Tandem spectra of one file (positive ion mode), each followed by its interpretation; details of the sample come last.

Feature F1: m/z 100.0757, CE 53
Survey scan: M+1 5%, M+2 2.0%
[56.0498, 6.4] "C3H6N+ loss of C2H4O"; [58.0654, 8.6] "C3H8N+ loss of C2H2O"; [61.0288, 26.0]; [61.0400, 80.6]; [70.0653, 4.5] "C4H8N+ loss of CH2O"; [72.0446, 27.6] "C3H6NO+ loss of C2H4"; [87.0680, 100.0]
Annotation: Ion formula C5H10NO+; adduct and structure open. (p = 0.90). Retention time: 1637 s.

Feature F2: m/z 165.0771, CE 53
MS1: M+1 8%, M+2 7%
[60.9692, 3.7]; [69.0449, 7.3] "C3H5N2+ loss of C4H4N2O"; [77.0912, 6.6]; [82.9452, 7.1]; [108.0558, 5.5] "C5H6N3+ loss of C2H3NO"; [124.0508, 12.4] "C5H6N3O+ loss of C2H3N"; [124.0590, 3.4]; [126.0672, 3.7] "C5H8N3O+ loss of C2HN"; [165.0774, 100.0] "C7H9N4O+ (precursor)"
Annotation: Ion formula C7H9N4O+; adduct and structure open. (p = 0.97). Retention time: 1630 s.

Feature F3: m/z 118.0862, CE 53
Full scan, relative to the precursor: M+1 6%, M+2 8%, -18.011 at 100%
[52.0187, 100.0] "C3H2N+ loss of C2H10O2"; [56.0499, 59.5] "C3H6N+ loss of C2H6O2"; [60.0670, 14.9]; [74.0602, 75.2] "C3H8NO+ loss of C2H4O"; [79.0292, 41.1]; [79.0433, 17.7]; [88.9456, 17.4]; [102.9652, 15.1]; [103.0546, 21.1]
Annotation: Ion formula C5H12NO2+; adduct and structure open. (p = 0.99). Retention time: 1631 s.

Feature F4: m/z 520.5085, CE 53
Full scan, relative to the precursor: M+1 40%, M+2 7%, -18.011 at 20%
[53.0389, 7.5] "C4H5+"; [53.9768, 5.4]; [55.0546, 21.1] "C4H7+"; [57.0703, 7.3] "C4H9+"; [67.0544, 25.1] "C5H7+"; [69.0699, 9.5] "C5H9+"; [71.0856, 5.9] "C5H11+"; [79.0543, 18.7] "C6H7+"; [81.0699, 19.5] "C6H9+"; [82.0652, 19.9] "C5H8N+"; [91.0542, 7.1] "C7H7+"; [92.0020, 8.3]; [94.8958, 6.1]; [95.0491, 11.3] "C6H7O+"; [264.2689, 23.2] "C18H34N+"; [359.9564, 7.4]; [520.5097, 100.0] "C34H66NO2+ (precursor)"
Annotation: Fragments are those of a ceramide. Mass fits Cer 18:1;O2/16:0, C34H67NO3, as [M+H-H2O]+. Double-bond positions are not determined. Retention time: 1640 s.

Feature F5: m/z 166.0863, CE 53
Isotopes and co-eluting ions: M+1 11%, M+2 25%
[56.9028, 3.0]; [79.0543, 9.5] "C6H7+ (piece *c1ccccc1)"; [80.0454, 2.7]; [81.9684, 3.0]; [91.0543, 6.6] "C7H7+ benzyl/tropylium"; [92.0033, 3.9]; [93.0700, 4.2] "C7H9+ (piece *Cc1ccccc1)"; [95.0491, 10.7] "C6H7O+ loss of C3H5NO"; [103.0544, 38.4] "C8H7+ loss of CH5NO2"; [105.0455, 2.9]; [120.0809, 100.0] "C8H10N+ phenylalanine immonium"; [121.0647, 5.3]; [166.0835, 4.1]
Annotation: [M+H]+ of Phenylalanine (C9H11NO2); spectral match. NC(Cc1ccccc1)C(=O)O. Compound class: Carboxylic acids and derivatives. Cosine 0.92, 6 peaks. Retention time: 1640 s.

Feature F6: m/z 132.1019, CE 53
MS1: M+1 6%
[60.9072, 2.6]; [69.0702, 6.2] "C5H9+ loss of CH5NO2"; [72.0811, 4.6] "C4H10N+ loss of C2H4O2"; [86.0602, 3.6]; [86.0965, 100.0] "C5H12N+ loss of CH2O2"; [87.0447, 2.9]; [90.0554, 4.7] "C3H8NO2+ loss of C3H6"; [92.0012, 4.2]; [132.1025, 5.9] "C6H14NO2+ (precursor)"
Annotation: C6H14NO2+; most likely C6H13NO2 as [M+H]+. No structure assigned. (p = 0.97). Retention time: 1633 s.
Structure candidates for C6H13NO2 [M+H]+, most likely first: 0.10 2-(propylamino)propanoic acid, CCCNC(C)C(=O)O; 0.09 Leucine, CC(C)CC(N)C(=O)O; 0.81 not listed

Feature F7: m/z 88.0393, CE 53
[70.0653, 54.3]; [71.0129, 100.0] "C3H3O2+ loss of NH3"; [71.0497, 5.6]; [76.9802, 6.0]; [88.0395, 31.5] "C3H6NO2+ (precursor)"
Annotation: Ion formula C3H6NO2+; adduct and structure open. (p = 1.00). Retention time: 1634 s.

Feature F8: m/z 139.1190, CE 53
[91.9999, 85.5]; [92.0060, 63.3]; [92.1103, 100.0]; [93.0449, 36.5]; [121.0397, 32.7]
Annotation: Not annotated. Retention time: 1640 s.

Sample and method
Acquired on: Thermo Q Exactive Orbitrap
Run type: pooled QC
Sample metadata: sample source: Quality Control; chromatography: HILIC; Merck SeQuant ZIC-HILIC (150 x 2.1 mm, 5 µm); material: Duodenum; treatment group: Quality Control
Data set: Rapid modulation of gut microbiota composition by hypothalamic circuits in mice
Repository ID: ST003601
